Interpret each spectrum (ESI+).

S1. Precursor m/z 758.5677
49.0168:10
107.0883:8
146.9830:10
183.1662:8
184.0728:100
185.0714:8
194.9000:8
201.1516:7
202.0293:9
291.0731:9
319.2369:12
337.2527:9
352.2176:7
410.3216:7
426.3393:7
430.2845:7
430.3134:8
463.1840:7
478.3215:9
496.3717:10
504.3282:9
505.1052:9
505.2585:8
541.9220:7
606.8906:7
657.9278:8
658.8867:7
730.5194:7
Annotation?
[M+H]+ of PC 34:2, C42H80NO8P. Confidence 0.98. RT = 278 s.
Fragment ions: 146.9830 C4H4O4P+; 337.2527 C24H33O+

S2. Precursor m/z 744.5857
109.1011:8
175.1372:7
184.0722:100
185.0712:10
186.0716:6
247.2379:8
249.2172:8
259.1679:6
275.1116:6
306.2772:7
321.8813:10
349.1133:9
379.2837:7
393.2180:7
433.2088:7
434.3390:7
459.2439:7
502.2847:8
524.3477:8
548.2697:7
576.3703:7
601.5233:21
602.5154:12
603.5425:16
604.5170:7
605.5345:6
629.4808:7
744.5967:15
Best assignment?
Level 3: PC O-34:2 | C42H82NO7P | [M+H]+. RT = 376 s.
Fragment ions: 109.1011 C8H13+; 259.1679 C17H23O2+; 306.2772 C20H36NO+; 379.2837 C23H39O4+; 393.2180 C22H34O4P+; 434.3390 C23H49NO4P+; 744.5967 precursor

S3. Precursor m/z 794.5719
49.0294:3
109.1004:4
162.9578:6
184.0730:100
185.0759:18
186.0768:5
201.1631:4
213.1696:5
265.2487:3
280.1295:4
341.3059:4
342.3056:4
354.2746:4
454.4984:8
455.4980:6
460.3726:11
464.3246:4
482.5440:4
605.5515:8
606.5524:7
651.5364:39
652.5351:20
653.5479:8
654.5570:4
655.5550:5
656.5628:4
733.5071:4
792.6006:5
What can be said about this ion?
Composition C45H81NO8P+; not identified further. Likely class: Glycerophospholipids. Confidence 0.97. RT = 549 s.
Fragment ions: 109.1004 C8H13+; 201.1631 C15H21+; 454.4984 C30H64NO+; 605.5515 C39H73O4+; 651.5364 C43H71O4+; 654.5570 C39H77NO4P+

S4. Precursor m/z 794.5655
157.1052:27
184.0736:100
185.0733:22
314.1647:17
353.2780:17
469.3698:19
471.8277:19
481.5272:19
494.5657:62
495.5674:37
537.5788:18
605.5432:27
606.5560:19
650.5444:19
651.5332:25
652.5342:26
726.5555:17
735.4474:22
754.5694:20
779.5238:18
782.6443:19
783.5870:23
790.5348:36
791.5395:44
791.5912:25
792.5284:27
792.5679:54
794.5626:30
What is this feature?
The ion is best explained as C45H81NO8P+. RT = 594 s.
Fragment ions: 469.3698 C31H49O3+; 494.5657 C34H72N+; 794.5626 precursor

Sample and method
Source given for the study: Pseudomonas aeruginosa group
MS platform: maXis
Study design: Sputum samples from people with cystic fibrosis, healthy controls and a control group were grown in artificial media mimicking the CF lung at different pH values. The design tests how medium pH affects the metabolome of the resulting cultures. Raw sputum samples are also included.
This injection: material: sputum culture in artificial CF medium; setting: pH 5.5
Title: WinCF pH Experiments
